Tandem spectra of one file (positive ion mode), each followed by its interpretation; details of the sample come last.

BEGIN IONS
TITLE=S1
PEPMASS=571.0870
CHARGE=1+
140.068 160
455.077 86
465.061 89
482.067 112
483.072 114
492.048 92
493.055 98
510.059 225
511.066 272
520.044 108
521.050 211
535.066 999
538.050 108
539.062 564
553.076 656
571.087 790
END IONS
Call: Ion C30H19O12+, likely [M+H]+ of C30H18O12; structure open. RT 802 s.
Fragment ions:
571.087: C30H19O12+ precursor
553.076: C30H17O11+ loss of H2O
539.062: C29H15O11+ loss of CH4O
511.066: C28H15O10+ loss of C2H4O2
483.072: C27H15O9+ loss of C3H4O3
455.077: C26H15O8+ loss of C4H4O4

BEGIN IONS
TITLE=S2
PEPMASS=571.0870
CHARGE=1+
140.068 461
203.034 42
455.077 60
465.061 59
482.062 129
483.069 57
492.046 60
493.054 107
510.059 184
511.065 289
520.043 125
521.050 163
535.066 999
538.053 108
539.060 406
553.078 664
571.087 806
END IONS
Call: Ion C30H19O12+, likely [M+H]+ of C30H18O12; structure open. RT 808 s.
Fragment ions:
571.087: C30H19O12+ precursor
553.078: C30H17O11+ loss of H2O
539.060: C29H15O11+ loss of CH4O
511.065: C28H15O10+ loss of C2H4O2
483.069: C27H15O9+ loss of C3H4O3
482.062: C27H14O9+•
455.077: C26H15O8+ loss of C4H4O4
203.034: C11H7O4+

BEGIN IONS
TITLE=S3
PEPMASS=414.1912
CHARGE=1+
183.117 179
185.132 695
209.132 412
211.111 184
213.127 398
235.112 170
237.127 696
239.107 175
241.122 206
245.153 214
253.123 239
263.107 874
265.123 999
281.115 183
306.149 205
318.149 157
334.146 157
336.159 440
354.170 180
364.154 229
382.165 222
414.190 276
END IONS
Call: The ion is C23H28NO6+. RT 812 s.
Fragment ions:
414.190: C23H28NO6+ precursor
382.165: C22H24NO5+ loss of CH4O
364.154: C22H22NO4+ loss of CH6O2
354.170: C21H24NO4+ loss of C2H4O2
336.159: C21H22NO3+ loss of C2H6O3
318.149: C21H20NO2+ loss of C2H8O4
306.149: C20H20NO2+ loss of C3H8O4
265.123: C18H17O2+ loss of C5H11NO4
263.107: C18H15O2+ loss of C5H13NO4
253.123: C17H17O2+ loss of C6H11NO4
245.153: C16H21O2+ loss of C7H7NO4
241.122: C16H17O2+ loss of C7H11NO4
239.107: C16H15O2+ loss of C7H13NO4
237.127: C17H17O+ loss of C6H11NO5
235.112: C17H15O+ loss of C6H13NO5
213.127: C15H17O+
211.111: C15H15O+
209.132: C16H17+
185.132: C14H17+
183.117: C14H15+

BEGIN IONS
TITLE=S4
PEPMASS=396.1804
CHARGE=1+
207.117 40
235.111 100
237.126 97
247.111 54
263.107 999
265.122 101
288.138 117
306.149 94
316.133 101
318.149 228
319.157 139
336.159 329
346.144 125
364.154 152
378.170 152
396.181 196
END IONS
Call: The ion is C23H26NO5+. RT 813 s.
Fragment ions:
396.181: C23H26NO5+ precursor
378.170: C23H24NO4+ loss of H2O
364.154: C22H22NO4+ loss of CH4O
346.144: C22H20NO3+ loss of CH6O2
336.159: C21H22NO3+ loss of C2H4O2
319.157: C21H21NO2+•
318.149: C21H20NO2+ loss of C2H6O3
316.133: C21H18NO2+ loss of C2H8O3
306.149: C20H20NO2+ loss of C3H6O3
288.138: C20H18NO+ loss of C3H8O4
265.122: C18H17O2+ loss of C5H9NO3
263.107: C18H15O2+ loss of C5H11NO3
247.111: C18H15O+ loss of C5H11NO4
237.126: C17H17O+ loss of C6H9NO4
235.111: C17H15O+ loss of C6H11NO4
207.117: C16H15+ loss of C7H11NO5

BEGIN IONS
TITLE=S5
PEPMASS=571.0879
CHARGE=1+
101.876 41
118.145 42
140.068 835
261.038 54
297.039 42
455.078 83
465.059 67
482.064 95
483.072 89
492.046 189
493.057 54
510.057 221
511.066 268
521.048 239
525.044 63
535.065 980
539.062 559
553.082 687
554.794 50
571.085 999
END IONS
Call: Ion C30H19O12+, likely [M+H]+ of C30H18O12; structure open. RT 813 s.
Fragment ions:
571.085: C30H19O12+ precursor
539.062: C29H15O11+ loss of CH4O
511.066: C28H15O10+ loss of C2H4O2
483.072: C27H15O9+ loss of C3H4O3
455.078: C26H15O8+ loss of C4H4O4
297.039: C16H9O6+

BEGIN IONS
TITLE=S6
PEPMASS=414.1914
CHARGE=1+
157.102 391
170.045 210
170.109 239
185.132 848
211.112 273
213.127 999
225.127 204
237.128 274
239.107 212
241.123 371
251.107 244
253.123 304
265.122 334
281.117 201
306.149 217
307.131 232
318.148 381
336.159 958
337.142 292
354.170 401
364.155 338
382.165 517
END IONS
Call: Ion C23H28NO6+, likely [M+H]+ of C23H27NO6; structure open. RT 818 s.
Possible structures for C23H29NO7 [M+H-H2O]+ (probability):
Fusarin F, CC=C(C=C(C)C=C(C)C=CC=C(C)C(=O)C1(O)C(=O)NC2(CCO)OC21)C(=O)OC 0.16
not listed 0.84
Fragment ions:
382.165: C22H24NO5+ loss of CH4O
364.155: C22H22NO4+ loss of CH6O2
354.170: C21H24NO4+ loss of C2H4O2
337.142: C21H21O4+ loss of C2H7NO2
336.159: C21H22NO3+ loss of C2H6O3
318.148: C21H20NO2+ loss of C2H8O4
306.149: C20H20NO2+ loss of C3H8O4
281.117: C18H17O3+ loss of C5H11NO3
265.122: C18H17O2+ loss of C5H11NO4
253.123: C17H17O2+ loss of C6H11NO4
251.107: C17H15O2+ loss of C6H13NO4
241.123: C16H17O2+ loss of C7H11NO4
239.107: C16H15O2+ loss of C7H13NO4
237.128: C17H17O+ loss of C6H11NO5
225.127: C16H17O+ loss of C7H11NO5
213.127: C15H17O+
211.112: C15H15O+
185.132: C14H17+
170.109: C13H14+•
170.045: C7H8NO4+
157.102: C12H13+

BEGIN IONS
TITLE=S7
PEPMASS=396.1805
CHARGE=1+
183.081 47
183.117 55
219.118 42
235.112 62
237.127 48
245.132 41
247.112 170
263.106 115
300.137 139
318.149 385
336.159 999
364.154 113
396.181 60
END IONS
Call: The ion is C23H26NO5+. RT 818 s.
Fragment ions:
396.181: C23H26NO5+ precursor
364.154: C22H22NO4+ loss of CH4O
336.159: C21H22NO3+ loss of C2H4O2
318.149: C21H20NO2+ loss of C2H6O3
300.137: C21H18NO+ loss of C2H8O4
263.106: C18H15O2+ loss of C5H11NO3
247.112: C18H15O+ loss of C5H11NO4
245.132: C19H17+ loss of C4H9NO5
237.127: C17H17O+ loss of C6H9NO4
235.112: C17H15O+ loss of C6H11NO4
219.118: C17H15+ loss of C6H11NO5
183.117: C14H15+
183.081: C13H11O+

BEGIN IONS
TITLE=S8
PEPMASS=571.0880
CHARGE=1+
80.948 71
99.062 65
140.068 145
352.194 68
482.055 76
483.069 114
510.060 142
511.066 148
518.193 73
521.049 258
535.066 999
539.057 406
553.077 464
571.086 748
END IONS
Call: Ion C30H19O12+, likely [M+H]+ of C30H18O12; structure open. RT 824 s.
Fragment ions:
571.086: C30H19O12+ precursor
553.077: C30H17O11+ loss of H2O
511.066: C28H15O10+ loss of C2H4O2
483.069: C27H15O9+ loss of C3H4O3

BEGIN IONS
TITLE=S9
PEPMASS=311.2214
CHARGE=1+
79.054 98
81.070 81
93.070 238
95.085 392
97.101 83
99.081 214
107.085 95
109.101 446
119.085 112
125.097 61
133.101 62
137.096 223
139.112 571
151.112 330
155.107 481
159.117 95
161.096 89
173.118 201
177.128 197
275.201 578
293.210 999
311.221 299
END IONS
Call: The ion is C18H31O4+. RT 827 s.
Fragment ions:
311.221: C18H31O4+ precursor
293.210: C18H29O3+ loss of H2O
275.201: C18H27O2+ loss of 2 H2O
177.128: C12H17O+ loss of C6H14O3
173.118: C9H17O3+ loss of C9H14O
161.096: C11H13O+ loss of C7H18O3
159.117: C12H15+ loss of C6H16O4
155.107: C9H15O2+ loss of C9H16O2
151.112: C10H15O+ loss of C8H16O3
139.112: C9H15O+ loss of C9H16O3
137.096: C9H13O+ loss of C9H18O3
133.101: C10H13+ loss of C8H18O4
125.097: C8H13O+ loss of C10H18O3
119.085: C9H11+ loss of C9H20O4
109.101: C8H13+
107.085: C8H11+
99.081: C6H11O+
97.101: C7H13+
95.085: C7H11+
93.070: C7H9+
81.070: C6H9+
79.054: C6H7+

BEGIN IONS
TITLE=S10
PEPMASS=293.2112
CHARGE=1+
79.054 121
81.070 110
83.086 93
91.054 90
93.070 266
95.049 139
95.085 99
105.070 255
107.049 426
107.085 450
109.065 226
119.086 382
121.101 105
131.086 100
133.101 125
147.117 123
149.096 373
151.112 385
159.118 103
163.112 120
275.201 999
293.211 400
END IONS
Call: The ion is C18H29O3+. May be an in-source fragment of S9. RT 827 s.
Fragment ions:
293.211: C18H29O3+ precursor
275.201: C18H27O2+ loss of H2O
163.112: C11H15O+ loss of C7H14O2
159.118: C12H15+ loss of C6H14O3
151.112: C10H15O+ loss of C8H14O2
149.096: C10H13O+ loss of C8H16O2
147.117: C11H15+ loss of C7H14O3
133.101: C10H13+ loss of C8H16O3
131.086: C10H11+ loss of C8H18O3
121.101: C9H13+ loss of C9H16O3
119.086: C9H11+ loss of C9H18O3
109.065: C7H9O+ loss of C11H20O2
107.085: C8H11+ loss of C10H18O3
107.049: C7H7O+ loss of C11H22O2
105.070: C8H9+ loss of C10H20O3
95.085: C7H11+ loss of C11H18O3
95.049: C6H7O+ loss of C12H22O2
93.070: C7H9+
91.054: C7H7+
83.086: C6H11+
81.070: C6H9+
79.054: C6H7+

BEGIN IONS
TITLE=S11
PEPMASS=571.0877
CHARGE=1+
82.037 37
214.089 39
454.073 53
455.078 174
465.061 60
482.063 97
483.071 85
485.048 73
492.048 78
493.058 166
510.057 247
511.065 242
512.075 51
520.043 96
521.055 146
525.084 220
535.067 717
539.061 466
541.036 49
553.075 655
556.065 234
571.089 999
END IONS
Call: Ion C30H19O12+, likely [M+H]+ of C30H18O12; structure open. RT 840 s.
Fragment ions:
571.089: C30H19O12+ precursor
556.065: C29H16O12+•
553.075: C30H17O11+ loss of H2O
539.061: C29H15O11+ loss of CH4O
525.084: C29H17O10+ loss of CH2O2
511.065: C28H15O10+ loss of C2H4O2
483.071: C27H15O9+ loss of C3H4O3
482.063: C27H14O9+•
455.078: C26H15O8+ loss of C4H4O4

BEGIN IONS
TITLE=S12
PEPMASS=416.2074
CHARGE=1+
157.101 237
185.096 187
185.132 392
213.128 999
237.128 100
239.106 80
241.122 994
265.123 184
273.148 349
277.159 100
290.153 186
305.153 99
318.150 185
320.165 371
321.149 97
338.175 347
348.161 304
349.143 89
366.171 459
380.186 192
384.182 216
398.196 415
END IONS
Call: The ion is C23H30NO6+. RT 849 s.
Fragment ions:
398.196: C23H28NO5+ loss of H2O
384.182: C22H26NO5+ loss of CH4O
380.186: C23H26NO4+ loss of 2 H2O
366.171: C22H24NO4+ loss of CH6O2
349.143: C22H21O4+ loss of CH9NO2
348.161: C22H22NO3+ loss of CH8O3
338.175: C21H24NO3+ loss of C2H6O3
321.149: C21H21O3+ loss of C2H9NO3
320.165: C21H22NO2+ loss of C2H8O4
318.150: C21H20NO2+ loss of C2H10O4
305.153: C21H21O2+ loss of C2H9NO4
290.153: C20H20NO+ loss of C3H10O5
277.159: C20H21O+ loss of C3H9NO5
273.148: C17H21O3+ loss of C6H9NO3
265.123: C18H17O2+ loss of C5H13NO4
241.122: C16H17O2+ loss of C7H13NO4
239.106: C16H15O2+ loss of C7H15NO4
237.128: C17H17O+ loss of C6H13NO5
213.128: C15H17O+
185.132: C14H17+
185.096: C13H13O+
157.101: C12H13+

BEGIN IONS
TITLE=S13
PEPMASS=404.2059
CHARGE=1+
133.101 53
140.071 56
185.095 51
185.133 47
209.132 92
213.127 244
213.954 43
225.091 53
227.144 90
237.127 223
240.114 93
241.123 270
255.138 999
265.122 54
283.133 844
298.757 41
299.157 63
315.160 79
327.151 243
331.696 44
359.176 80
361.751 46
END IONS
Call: The ion is C22H30NO6+. RT 853 s.
Fragment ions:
315.160: C19H23O4+ loss of C3H7NO2
283.133: C18H19O3+ loss of C4H11NO3
255.138: C17H19O2+ loss of C5H11NO4
241.123: C16H17O2+ loss of C6H13NO4
237.127: C17H17O+ loss of C5H13NO5
227.144: C16H19O+ loss of C6H11NO5
225.091: C15H13O2+ loss of C7H17NO4
213.127: C15H17O+ loss of C7H13NO5
209.132: C16H17+ loss of C6H13NO6
185.133: C14H17+
185.095: C13H13O+
140.071: C7H10NO2+
133.101: C10H13+

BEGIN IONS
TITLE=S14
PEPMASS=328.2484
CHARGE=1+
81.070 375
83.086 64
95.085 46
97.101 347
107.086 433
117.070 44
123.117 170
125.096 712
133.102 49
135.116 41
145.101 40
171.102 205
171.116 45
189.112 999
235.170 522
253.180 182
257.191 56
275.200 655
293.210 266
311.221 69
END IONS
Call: The ion is C18H34NO4+. RT 855 s.
Fragment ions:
311.221: C18H31O4+ loss of NH3
293.210: C18H29O3+ loss of H2O + NH3
275.200: C18H27O2+ loss of 2 H2O + NH3
257.191: C18H25O+ loss of H9NO3
253.180: C15H25O3+ loss of C3H9NO
235.170: C15H23O2+ loss of C3H11NO2
189.112: C9H17O4+ loss of C9H17N
171.116: C13H15+ loss of C5H19NO4
171.102: C9H15O3+ loss of C9H19NO
145.101: C11H13+ loss of C7H21NO4
135.116: C10H15+ loss of C8H19NO4
133.102: C10H13+ loss of C8H21NO4
125.096: C8H13O+
123.117: C9H15+
117.070: C9H9+
107.086: C8H11+
97.101: C7H13+
95.085: C7H11+
83.086: C6H11+
81.070: C6H9+

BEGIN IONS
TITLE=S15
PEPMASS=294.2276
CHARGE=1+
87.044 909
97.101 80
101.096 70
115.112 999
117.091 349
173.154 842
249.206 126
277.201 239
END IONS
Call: Ion C14H32NO5+, likely [M+NH4]+ of C14H28O5; structure open. RT 859 s.
Possible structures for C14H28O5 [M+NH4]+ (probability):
2-[2-(2-butoxypropoxy)propoxy]propyl formate, CCCCOC(C)COC(C)COC(C)COC=O 0.09
CCCCOCC(C)OCC(C)OCC(C)OC=O (in silico) 0.07
CCCCOCCCOCCCOCCCOC=O (in silico) 0.03
2-[2-(2-butan-2-yloxypropoxy)propoxy]propyl formate, CCC(C)OC(C)COC(C)COC(C)COC=O 0.03
not listed 0.78
Fragment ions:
277.201: C14H29O5+ loss of NH3
249.206: C13H29O4+ loss of CH3NO
173.154: C10H21O2+ loss of C4H11NO3
117.091: C6H13O2+ loss of C8H19NO3
115.112: C7H15O+ loss of C7H17NO4
101.096: C6H13O+ loss of C8H19NO4
97.101: C7H13+ loss of C7H19NO5
87.044: C4H7O2+

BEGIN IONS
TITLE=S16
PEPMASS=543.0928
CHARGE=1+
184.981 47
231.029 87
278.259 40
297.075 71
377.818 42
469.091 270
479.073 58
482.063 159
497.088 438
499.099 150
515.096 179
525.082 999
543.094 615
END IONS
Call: The ion is C29H19O11+. RT 861 s.
Fragment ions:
543.094: C29H19O11+ precursor
525.082: C29H17O10+ loss of H2O
515.096: C28H19O10+ loss of CO
497.088: C28H17O9+ loss of CH2O2
482.063: C27H14O9+•
469.091: C27H17O8+ loss of C2H2O3
297.075: C17H13O5+
231.029: C12H7O5+

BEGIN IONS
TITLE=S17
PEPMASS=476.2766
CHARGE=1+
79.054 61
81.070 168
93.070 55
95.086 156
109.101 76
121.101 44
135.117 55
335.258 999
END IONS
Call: lysophosphatidylethanolamine; LPE 18:3; C23H42NO7P; [M+H]+. RT 891 s.
Fragment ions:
335.258: C21H35O3+ loss of C2H8NO4P
135.117: C10H15+
121.101: C9H13+
109.101: C8H13+
95.086: C7H11+
93.070: C7H9+
81.070: C6H9+
79.054: C6H7+

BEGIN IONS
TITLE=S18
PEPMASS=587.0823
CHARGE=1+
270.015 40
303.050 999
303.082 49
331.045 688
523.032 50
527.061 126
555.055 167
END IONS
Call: Ion C30H19O13+, likely [M+H]+ of C30H18O13; structure open. RT 900 s.
Fragment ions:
555.055: C29H15O12+ loss of CH4O
527.061: C28H15O11+ loss of C2H4O2
331.045: C16H11O8+
303.050: C15H11O7+

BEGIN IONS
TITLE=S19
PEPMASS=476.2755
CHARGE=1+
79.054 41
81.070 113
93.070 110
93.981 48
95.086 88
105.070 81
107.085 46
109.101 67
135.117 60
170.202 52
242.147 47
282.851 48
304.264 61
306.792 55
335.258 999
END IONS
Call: [M+H]+ of LPE 18:3, C23H42NO7P (rule-based lipid annotation). RT 905 s.
Fragment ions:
335.258: C21H35O3+ loss of C2H8NO4P
304.264: C20H34NO+ loss of C3H9O6P
135.117: C10H15+
109.101: C8H13+
107.085: C8H11+
105.070: C8H9+
95.086: C7H11+
93.070: C7H9+
81.070: C6H9+
79.054: C6H7+

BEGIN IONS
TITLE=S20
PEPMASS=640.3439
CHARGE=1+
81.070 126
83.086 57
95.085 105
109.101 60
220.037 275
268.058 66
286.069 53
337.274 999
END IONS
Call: The ion is C29H55NO12P+. RT 913 s.
Fragment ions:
337.274: C21H37O3+
286.069: C8H17NO8P+
268.058: C8H15NO7P+
220.037: C7H11NO5P+
109.101: C8H13+
95.085: C7H11+
83.086: C6H11+
81.070: C6H9+

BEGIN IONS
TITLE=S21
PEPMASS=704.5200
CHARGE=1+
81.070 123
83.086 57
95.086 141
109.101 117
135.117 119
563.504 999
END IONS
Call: phosphatidylethanolamine; PE 33:1; C38H74NO8P; [M+H]+. RT 914 s.
Fragment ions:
563.504: C36H67O4+ loss of C2H8NO4P
135.117: C10H15+
109.101: C8H13+
95.086: C7H11+
83.086: C6H11+
81.070: C6H9+

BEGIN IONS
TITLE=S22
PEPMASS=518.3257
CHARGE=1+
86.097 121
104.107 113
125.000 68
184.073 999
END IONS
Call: lysophosphatidylcholine; LPC 18:3; C26H48NO7P; [M+H]+. RT 914 s.
Fragment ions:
184.073: C5H15NO4P+
125.000: C2H6O4P+
104.107: C5H14NO+
86.097: C5H12N+

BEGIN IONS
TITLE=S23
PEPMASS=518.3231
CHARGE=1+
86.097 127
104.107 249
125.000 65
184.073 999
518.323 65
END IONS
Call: LPC 18:3, C26H48NO7P, [M+H]+; lysophosphatidylcholine by its class-specific fragments. RT 915 s.
Fragment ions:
518.323: C26H49NO7P+ precursor
184.073: C5H15NO4P+
125.000: C2H6O4P+
104.107: C5H14NO+
86.097: C5H12N+

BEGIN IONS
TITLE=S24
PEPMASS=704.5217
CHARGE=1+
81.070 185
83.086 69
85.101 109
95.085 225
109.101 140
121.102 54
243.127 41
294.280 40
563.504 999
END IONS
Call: PE 33:1, C38H74NO8P, [M+H]+; phosphatidylethanolamine by its class-specific fragments. RT 916 s.
Fragment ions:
563.504: C36H67O4+ loss of C2H8NO4P
294.280: C19H36NO+
121.102: C9H13+
109.101: C8H13+
95.085: C7H11+
85.101: C6H13+
83.086: C6H11+
81.070: C6H9+

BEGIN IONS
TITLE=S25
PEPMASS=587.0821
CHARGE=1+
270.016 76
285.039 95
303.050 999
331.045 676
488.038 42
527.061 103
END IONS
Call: Ion C30H19O13+, likely [M+H]+ of C30H18O13; structure open. RT 916 s.
Fragment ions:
527.061: C28H15O11+ loss of C2H4O2
331.045: C16H11O8+
303.050: C15H11O7+
285.039: C15H9O6+

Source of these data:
Organism or sample type: Fusarium culmorum
Mass spectrometer: Q-Exactive
Preparation in this study: Extracts from PDA agar plates; untargeted LC-MS/MS on a Q-Exactive.
Sample: treatment: monoculture; medium: PDA agar
Project: Fusarium - Serratia Interaction
Accession: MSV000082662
